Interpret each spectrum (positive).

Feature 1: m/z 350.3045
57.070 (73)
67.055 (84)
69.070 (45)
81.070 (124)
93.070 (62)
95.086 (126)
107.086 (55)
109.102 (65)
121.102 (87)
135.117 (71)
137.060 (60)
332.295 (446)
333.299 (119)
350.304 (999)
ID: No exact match. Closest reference: FA 16:1 ([M+H-H2O]+ 237.2213), shifted by +113.0841 (+C6H11NO). Ion formula C22H40NO2+. The formula is firmer than the structure.
Fragment ions: 350.304 = precursor; 332.295 = C22H38NO+ (H2O lost); 135.117 = C10H15+; 121.102 = C9H13+; 109.102 = C8H13+; 107.086 = C8H11+; 95.086 = C7H11+; 93.070 = C7H9+; 81.070 = C6H9+; 69.070 = C5H9+; 67.055 = C5H7+; 57.070 = C4H9+

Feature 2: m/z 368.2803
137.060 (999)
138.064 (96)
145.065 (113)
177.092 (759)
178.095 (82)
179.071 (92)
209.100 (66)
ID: Neutral formula C21H34O4 ([M+NH4]+); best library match 10-Gingerol, SMILES CCCCCCCCCC(O)CC(=O)CCc1ccc(O)c(OC)c1. Chain, branch and double-bond positions are not determined. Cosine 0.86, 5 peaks.
Fragment ions: 179.071 = C10H11O3+; 177.092 = C11H13O2+; 145.065 = C10H9O+; 137.060 = C8H9O2+

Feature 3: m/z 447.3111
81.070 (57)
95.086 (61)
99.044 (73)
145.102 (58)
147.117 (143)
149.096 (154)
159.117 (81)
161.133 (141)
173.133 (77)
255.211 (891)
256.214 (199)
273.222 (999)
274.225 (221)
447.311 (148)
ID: Ion formula C27H43O5+; adduct and structure open. Likely class: Steroids and steroid derivatives.
Fragment ions: 447.311 = precursor; 273.222 = C19H29O+; 255.211 = C19H27+; 173.133 = C13H17+; 161.133 = C12H17+; 159.117 = C12H15+; 149.096 = C10H13O+; 147.117 = C11H15+; 145.102 = C11H13+; 99.044 = C5H7O2+; 95.086 = C7H11+; 81.070 = C6H9+

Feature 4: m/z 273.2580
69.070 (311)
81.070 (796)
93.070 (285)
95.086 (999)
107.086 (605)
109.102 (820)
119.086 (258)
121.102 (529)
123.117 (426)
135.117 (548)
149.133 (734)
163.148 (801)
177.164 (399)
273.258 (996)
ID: Ion formula C20H33+; adduct and structure open.
Fragment ions: 273.258 = precursor; 177.164 = C13H21+ (C7H12 lost); 163.148 = C12H19+; 149.133 = C11H17+; 135.117 = C10H15+; 123.117 = C9H15+; 121.102 = C9H13+; 119.086 = C9H11+; 109.102 = C8H13+; 107.086 = C8H11+; 95.086 = C7H11+; 93.070 = C7H9+; 81.070 = C6H9+; 69.070 = C5H9+

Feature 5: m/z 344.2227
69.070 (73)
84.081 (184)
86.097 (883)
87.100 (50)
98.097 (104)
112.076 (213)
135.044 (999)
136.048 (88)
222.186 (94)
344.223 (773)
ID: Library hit: Piperolein B; C21H29NO3; [M+H]+; C(CCC=Cc1ccc2c(c1)OCO2)CCCC(=O)N1CCCCC1. Belongs to Benzodioxoles.
Fragment ions: 344.223 = precursor; 222.186 = C14H24NO+ from *C=CCCCCCCC(=O)N1CCCCC1; 135.044 = C8H7O2+; 112.076 = C6H10NO+ from *C(=O)N1CCCCC1; 98.097 = C6H12N+; 86.097 = C5H12N+ from *N1CCCCC1; 84.081 = C5H10N+ tetrahydropyridinium (piperidine type); 69.070 = C5H9+

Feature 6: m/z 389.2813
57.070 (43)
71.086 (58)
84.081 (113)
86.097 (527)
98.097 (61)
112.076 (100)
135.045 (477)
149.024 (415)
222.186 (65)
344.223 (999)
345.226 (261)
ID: Ion C23H37N2O3+, likely [M+NH4]+ of C23H33NO3; structure open. Likely class: Benzodioxoles.
Ranked candidates for C23H33NO3 [M+NH4]+: 11-(1,3-benzodioxol-5-yl)-1-piperidin-1-ylundec-10-en-1-one, O=C(CCCCCCCCC=Cc1ccc2c(c1)OCO2)N1CCCCC1 (in silico) (21%); none of these (79%)
Fragment ions: 344.223 = C21H30NO3+ (C2H7N lost); 222.186 = C14H24NO+; 149.024 = C8H5O3+; 135.045 = C8H7O2+; 112.076 = C6H10NO+; 98.097 = C6H12N+; 86.097 = C5H12N+; 84.081 = C5H10N+; 71.086 = C5H11+; 57.070 = C4H9+

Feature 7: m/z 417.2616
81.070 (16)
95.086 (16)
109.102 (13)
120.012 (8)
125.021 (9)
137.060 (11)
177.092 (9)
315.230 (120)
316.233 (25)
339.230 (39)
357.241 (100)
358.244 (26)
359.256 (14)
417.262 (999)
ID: Ion C23H38NaO5+, likely [M+Na]+ of C23H38O5; structure open.
Fragment ions: 417.262 = precursor; 359.256 = C21H36NaO3+ (C2H2O2 lost); 357.241 = C21H34NaO3+ (C2H4O2 lost); 339.230 = C21H32NaO2+ (C2H6O3 lost); 315.230 = C19H32NaO2+; 177.092 = C11H13O2+; 137.060 = C8H9O2+; 125.021 = C4H6NaO3+; 109.102 = C8H13+; 95.086 = C7H11+; 81.070 = C6H9+

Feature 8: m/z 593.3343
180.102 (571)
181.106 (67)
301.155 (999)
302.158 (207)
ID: Ion formula C33H45N4O6+; adduct and structure open. Likely class: Tetrapyrroles and derivatives.
Fragment ions: 301.155 = C17H21N2O3+; 180.102 = C10H14NO2+

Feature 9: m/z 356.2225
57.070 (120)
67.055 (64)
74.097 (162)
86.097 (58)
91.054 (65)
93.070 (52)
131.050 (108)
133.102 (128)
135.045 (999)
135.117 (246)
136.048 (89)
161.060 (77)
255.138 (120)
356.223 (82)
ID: Ion formula C22H30NO3+; adduct and structure open. Likely class: Benzodioxoles.
Fragment ions: 356.223 = precursor; 255.138 = C17H19O2+; 161.060 = C10H9O2+; 135.117 = C10H15+; 135.045 = C8H7O2+; 133.102 = C10H13+; 131.050 = C9H7O+; 93.070 = C7H9+; 91.054 = C7H7+; 86.097 = C5H12N+; 74.097 = C4H12N+; 67.055 = C5H7+; 57.070 = C4H9+

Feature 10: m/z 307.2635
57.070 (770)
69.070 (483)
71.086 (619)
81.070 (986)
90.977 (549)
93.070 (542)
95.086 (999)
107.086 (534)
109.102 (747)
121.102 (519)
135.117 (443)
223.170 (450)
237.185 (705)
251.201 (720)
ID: Ion formula C20H35O2+; adduct and structure open.
Fragment ions: 251.201 = C16H27O2+ (C4H8 lost); 237.185 = C15H25O2+ (C5H10 lost); 223.170 = C14H23O2+ (C6H12 lost); 135.117 = C10H15+; 121.102 = C9H13+; 109.102 = C8H13+; 107.086 = C8H11+; 95.086 = C7H11+; 93.070 = C7H9+; 81.070 = C6H9+; 71.086 = C5H11+; 69.070 = C5H9+; 57.070 = C4H9+

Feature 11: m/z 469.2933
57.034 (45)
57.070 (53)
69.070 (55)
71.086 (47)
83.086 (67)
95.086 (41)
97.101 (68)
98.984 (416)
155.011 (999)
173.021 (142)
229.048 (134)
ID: [M+H]+ of LPG O-16:1, C22H45O8P.
Fragment ions: 229.048 = C6H14O7P+; 173.021 = C3H10O6P+; 155.011 = C3H8O5P+; 98.984 = H4O4P+; 97.101 = C7H13+; 95.086 = C7H11+; 83.086 = C6H11+; 71.086 = C5H11+; 69.070 = C5H9+; 57.070 = C4H9+; 57.034 = C3H5O+

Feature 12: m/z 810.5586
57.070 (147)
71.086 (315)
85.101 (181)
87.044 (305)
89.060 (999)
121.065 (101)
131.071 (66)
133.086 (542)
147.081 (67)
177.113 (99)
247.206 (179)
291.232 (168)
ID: Ion C41H80NO14+, likely [M+NH4]+ of C41H76O14; structure open. Likely class: Phenol ethers.
Ranked candidates for C41H76O14 [M+NH4]+: CCCCCCCCCc1ccc(OCCOCCOCCOCCOCCOCCOCCOCCOCCOCCOCCOCCOCCO)cc1 (46%); CCCCCCC(C)(C)c1ccc(OCCOCCOCCOCCOCCOCCOCCOCCOCCOCCOCCOCCOCCO)cc1 (7%); CCC(C)CCC(CC)c1ccc(OCCOCCOCCOCCOCCOCCOCCOCCOCCOCCOCCOCCOCCO)cc1 (5%); CCCCCC(C)(CC)c1ccc(OCCOCCOCCOCCOCCOCCOCCOCCOCCOCCOCCOCCOCCO)cc1 (4%); none of these (38%)
Fragment ions: 291.232 = C19H31O2+; 247.206 = C17H27O+; 177.113 = C8H17O4+; 147.081 = C10H11O+; 133.086 = C6H13O3+; 131.071 = C6H11O3+; 121.065 = C8H9O+; 89.060 = C4H9O2+; 87.044 = C4H7O2+; 85.101 = C6H13+; 71.086 = C5H11+; 57.070 = C4H9+

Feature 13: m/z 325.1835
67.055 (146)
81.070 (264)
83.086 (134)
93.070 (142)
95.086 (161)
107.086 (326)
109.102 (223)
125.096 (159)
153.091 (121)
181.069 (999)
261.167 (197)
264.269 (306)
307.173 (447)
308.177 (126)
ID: Ion formula C18H29O3S+; adduct and structure open. Likely class: Organooxygen compounds.
Fragment ions: 307.173 = C18H27O2S+ (H2O lost); 261.167 = C17H25S+ (CH2O2 + H2O lost); 181.069 = C10H13OS+; 153.091 = C9H13O2+; 125.096 = C8H13O+; 109.102 = C8H13+; 107.086 = C8H11+; 95.086 = C7H11+; 93.070 = C7H9+; 83.086 = C6H11+; 81.070 = C6H9+; 67.055 = C5H7+

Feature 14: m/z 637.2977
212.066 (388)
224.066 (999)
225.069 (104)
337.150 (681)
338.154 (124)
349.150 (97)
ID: Unassigned.

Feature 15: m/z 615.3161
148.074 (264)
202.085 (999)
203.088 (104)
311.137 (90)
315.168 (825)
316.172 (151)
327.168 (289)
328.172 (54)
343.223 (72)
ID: Ion C33H44N4NaO6+, likely [M+Na]+ of C33H44N4O6; structure open. Likely class: Tetrapyrroles and derivatives.
Ranked candidates for C33H44N4O6 [M+Na]+: C=CC1=C(C)C(Cc2[nH]c(CC3=C(CCC(=O)O)C(C)C(=CC4NC(=O)C(C)C4CC)N3)c(CCC(=O)O)c2C)NC1=O (14%); none of these (86%)
Fragment ions: 327.168 = C17H24N2NaO3+; 315.168 = C16H24N2NaO3+; 311.137 = C16H20N2NaO3+; 202.085 = C10H13NNaO2+; 148.074 = C7H11NNaO+

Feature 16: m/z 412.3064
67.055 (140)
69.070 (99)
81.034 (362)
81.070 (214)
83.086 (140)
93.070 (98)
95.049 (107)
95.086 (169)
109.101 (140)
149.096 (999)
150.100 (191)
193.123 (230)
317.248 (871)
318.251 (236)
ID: Ion C23H42NO5+, likely [M+NH4]+ of C23H38O5; structure open.
Fragment ions: 317.248 = C21H33O2+ (C2H9NO3 lost); 193.123 = C12H17O2+; 149.096 = C10H13O+; 109.101 = C8H13+; 95.086 = C7H11+; 95.049 = C6H7O+; 93.070 = C7H9+; 83.086 = C6H11+; 81.070 = C6H9+; 81.034 = C5H5O+; 69.070 = C5H9+; 67.055 = C5H7+

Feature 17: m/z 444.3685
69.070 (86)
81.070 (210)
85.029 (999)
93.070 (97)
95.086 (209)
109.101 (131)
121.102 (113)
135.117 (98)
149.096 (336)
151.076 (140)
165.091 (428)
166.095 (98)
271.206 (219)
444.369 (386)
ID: Level 3: CAR 18:0;O | C25H49NO5 | [M+H]+.
Fragment ions: 444.369 = precursor; 165.091 = C10H13O2+; 151.076 = C9H11O2+; 149.096 = C10H13O+; 135.117 = C10H15+; 121.102 = C9H13+; 109.101 = C8H13+; 95.086 = C7H11+; 93.070 = C7H9+; 85.029 = C4H5O2+; 81.070 = C6H9+; 69.070 = C5H9+

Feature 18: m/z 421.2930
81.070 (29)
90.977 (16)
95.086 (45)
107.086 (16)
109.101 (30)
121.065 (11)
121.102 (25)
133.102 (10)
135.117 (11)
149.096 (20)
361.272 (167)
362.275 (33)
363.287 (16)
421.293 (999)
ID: Ion C23H42NaO5+, likely [M+Na]+ of C23H42O5; structure open.
Fragment ions: 421.293 = precursor; 363.287 = C21H40NaO3+ (C2H2O2 lost); 361.272 = C21H38NaO3+ (C2H4O2 lost); 149.096 = C10H13O+; 135.117 = C10H15+; 133.102 = C10H13+; 121.102 = C9H13+; 121.065 = C8H9O+; 109.101 = C8H13+; 107.086 = C8H11+; 95.086 = C7H11+; 81.070 = C6H9+

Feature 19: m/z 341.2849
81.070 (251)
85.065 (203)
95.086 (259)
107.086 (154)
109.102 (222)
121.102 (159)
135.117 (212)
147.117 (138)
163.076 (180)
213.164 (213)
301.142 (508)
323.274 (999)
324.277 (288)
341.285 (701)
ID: Ion formula C24H37O+; adduct and structure open.
Fragment ions: 341.285 = precursor; 323.274 = C24H35+ (H2O lost); 213.164 = C16H21+; 147.117 = C11H15+; 135.117 = C10H15+; 121.102 = C9H13+; 109.102 = C8H13+; 107.086 = C8H11+; 95.086 = C7H11+; 85.065 = C5H9O+; 81.070 = C6H9+

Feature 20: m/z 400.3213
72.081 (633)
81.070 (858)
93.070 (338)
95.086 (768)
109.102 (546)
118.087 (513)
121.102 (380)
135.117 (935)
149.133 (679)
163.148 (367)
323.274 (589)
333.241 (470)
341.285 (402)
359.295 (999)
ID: Best ion formula, uncertain: C26H42NO2+.
Fragment ions: 359.295 = C24H39O2+ (C2H3N lost); 341.285 = C24H37O+ (C2H5NO lost); 323.274 = C24H35+ (C2H7NO2 lost); 163.148 = C12H19+; 149.133 = C11H17+; 135.117 = C10H15+; 121.102 = C9H13+; 118.087 = C5H12NO2+; 109.102 = C8H13+; 95.086 = C7H11+; 93.070 = C7H9+; 81.070 = C6H9+; 72.081 = C4H10N+

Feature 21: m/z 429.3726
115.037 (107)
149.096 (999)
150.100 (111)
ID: Ion formula C29H49O2+; adduct and structure open.
Ranked candidates for C29H48O2 [M+H]+: CC(=CCCC(C)CCCC1(C)CCc2c(C)c(O)c(C)c(C)c2O1)CCCC(C)C (10%); Cc1cc(C)c2c(c1C)OC(C)(CCCC(C)CCCC(C)CCCC1(C)CO1)CC2 (in silico) (3%); none of these (87%)
Fragment ions: 149.096 = C10H13O+

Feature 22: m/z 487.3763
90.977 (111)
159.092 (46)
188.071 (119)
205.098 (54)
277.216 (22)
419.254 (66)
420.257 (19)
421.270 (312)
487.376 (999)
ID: Not annotated.

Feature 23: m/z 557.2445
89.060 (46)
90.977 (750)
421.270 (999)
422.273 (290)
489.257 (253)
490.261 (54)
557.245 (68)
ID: Not annotated.

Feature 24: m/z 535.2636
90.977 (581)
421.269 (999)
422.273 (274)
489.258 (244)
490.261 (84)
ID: Unassigned.

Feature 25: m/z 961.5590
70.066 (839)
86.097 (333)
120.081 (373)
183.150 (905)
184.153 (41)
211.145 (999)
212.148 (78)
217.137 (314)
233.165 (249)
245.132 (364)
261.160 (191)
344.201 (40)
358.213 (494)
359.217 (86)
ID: Ion formula C51H77N8O8S+; adduct and structure open.
Fragment ions: 344.201 = C16H30N3O3S+; 233.165 = C14H21N2O+; 217.137 = C10H21N2OS+; 183.150 = C10H19N2O+; 120.081 = C8H10N+; 86.097 = C5H12N+; 70.066 = C4H8N+

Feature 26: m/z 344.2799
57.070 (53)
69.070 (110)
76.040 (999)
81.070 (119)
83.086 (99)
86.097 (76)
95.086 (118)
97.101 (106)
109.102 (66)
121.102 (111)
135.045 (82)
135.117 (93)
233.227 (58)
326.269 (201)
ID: Ion formula C19H38NO4+; adduct and structure open. Likely class: Carboxylic acids and derivatives.
Fragment ions: 326.269 = C19H36NO3+ (H2O lost); 233.227 = C17H29+; 135.117 = C10H15+; 135.045 = C8H7O2+; 121.102 = C9H13+; 109.102 = C8H13+; 97.101 = C7H13+; 95.086 = C7H11+; 86.097 = C5H12N+; 83.086 = C6H11+; 81.070 = C6H9+; 76.040 = C2H6NO2+; 69.070 = C5H9+; 57.070 = C4H9+

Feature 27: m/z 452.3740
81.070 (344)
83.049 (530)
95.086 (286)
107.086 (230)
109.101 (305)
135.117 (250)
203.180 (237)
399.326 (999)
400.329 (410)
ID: Ion formula C27H50NO4+; adduct and structure open. Likely class: Steroids and steroid derivatives.
Ranked candidates for C27H46O4 [M+NH4]+: 3beta,12alpha-Dihydroxy-5beta-cholestan-26-oic acid, CC(CCCC(C)C1CCC2C3CCC4CC(O)CCC4(C)C3CC(O)C12C)C(=O)O (13%); 3beta,7beta-Dihydroxy-5beta-cholestan-26-oic acid, CC(CCCC(C)C1CCC2C3C(O)CC4CC(O)CCC4(C)C3CCC12C)C(=O)O (11%); none of these (76%)
Fragment ions: 399.326 = C27H43O2+ (2 H2O + NH3 lost); 203.180 = C15H23+; 135.117 = C10H15+; 109.101 = C8H13+; 107.086 = C8H11+; 95.086 = C7H11+; 83.049 = C5H7O+; 81.070 = C6H9+

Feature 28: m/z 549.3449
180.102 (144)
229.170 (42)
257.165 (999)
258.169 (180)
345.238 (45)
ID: Not annotated.

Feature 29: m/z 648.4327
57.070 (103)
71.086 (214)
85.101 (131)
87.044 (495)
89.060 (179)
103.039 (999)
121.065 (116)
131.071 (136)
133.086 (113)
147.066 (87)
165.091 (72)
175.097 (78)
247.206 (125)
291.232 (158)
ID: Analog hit: Nonoxynol-9 | CCCCCCCCCc1ccc(OCCOCCOCCOCCOCCOCCOCCOCCOCCO)cc1 | [M+NH4]+ | delta +13.9793 | +O -H2. Ion C33H62NO11+, neutral C33H58O11. Most simply CH2 oxidized to a carbonyl, position undetermined. The scaffold is a hypothesis.
Fragment ions: 291.232 = C19H31O2+; 247.206 = C17H27O+; 175.097 = C8H15O4+; 165.091 = C10H13O2+; 147.066 = C6H11O4+; 133.086 = C6H13O3+; 131.071 = C6H11O3+; 121.065 = C8H9O+; 103.039 = C4H7O3+; 89.060 = C4H9O2+; 87.044 = C4H7O2+; 85.101 = C6H13+; 71.086 = C5H11+; 57.070 = C4H9+

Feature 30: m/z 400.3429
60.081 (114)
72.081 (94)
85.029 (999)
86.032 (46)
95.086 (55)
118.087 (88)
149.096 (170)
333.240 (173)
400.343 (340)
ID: Level 3: CAR 16:0 | C23H45NO4 | [M+H]+.
Fragment ions: 400.343 = precursor; 149.096 = C10H13O+; 118.087 = C5H12NO2+; 95.086 = C7H11+; 85.029 = C4H5O2+; 72.081 = C4H10N+; 60.081 = C3H10N+

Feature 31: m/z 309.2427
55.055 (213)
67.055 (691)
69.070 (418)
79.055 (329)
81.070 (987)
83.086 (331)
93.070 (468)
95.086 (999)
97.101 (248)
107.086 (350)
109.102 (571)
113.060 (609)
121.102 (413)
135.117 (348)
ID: Level 3: related to FA 18:2;O, with +C (+12.0000 Da). Ion C19H33O3+, neutral C19H32O3. The formula is firmer than the structure.
Fragment ions: 135.117 = C10H15+; 121.102 = C9H13+; 109.102 = C8H13+; 107.086 = C8H11+; 97.101 = C7H13+; 95.086 = C7H11+; 93.070 = C7H9+; 83.086 = C6H11+; 81.070 = C6H9+; 79.055 = C6H7+; 69.070 = C5H9+; 67.055 = C5H7+; 55.055 = C4H7+

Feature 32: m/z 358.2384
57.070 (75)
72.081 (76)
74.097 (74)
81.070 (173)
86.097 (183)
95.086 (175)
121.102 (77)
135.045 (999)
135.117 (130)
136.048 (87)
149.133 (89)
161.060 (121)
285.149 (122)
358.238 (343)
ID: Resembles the [M+H]+ spectrum of guineensine (CC(C)CNC(=O)C=CC=CCCCCCCC=Cc1ccc2c(c1)OCO2, m/z 384.2533); the precursor differs by -C2H2. That gives C22H31NO3 ([M+H]+). The link is tentative.
Fragment ions: 358.238 = precursor; 285.149 = C18H21O3+ (C4H11N lost); 161.060 = C10H9O2+; 135.045 = C8H7O2+; 95.086 = C7H11+; 86.097 = C5H12N+; 81.070 = C6H9+; 74.097 = C4H12N+; 57.070 = C4H9+

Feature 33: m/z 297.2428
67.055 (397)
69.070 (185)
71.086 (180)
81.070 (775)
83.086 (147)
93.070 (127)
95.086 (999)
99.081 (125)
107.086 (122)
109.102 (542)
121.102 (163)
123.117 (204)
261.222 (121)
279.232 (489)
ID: Ion formula C18H33O3+; adduct and structure open.
Fragment ions: 279.232 = C18H31O2+ (H2O lost); 261.222 = C18H29O+ (2 H2O lost); 123.117 = C9H15+; 121.102 = C9H13+; 109.102 = C8H13+; 107.086 = C8H11+; 99.081 = C6H11O+; 95.086 = C7H11+; 93.070 = C7H9+; 83.086 = C6H11+; 81.070 = C6H9+; 71.086 = C5H11+; 69.070 = C5H9+; 67.055 = C5H7+
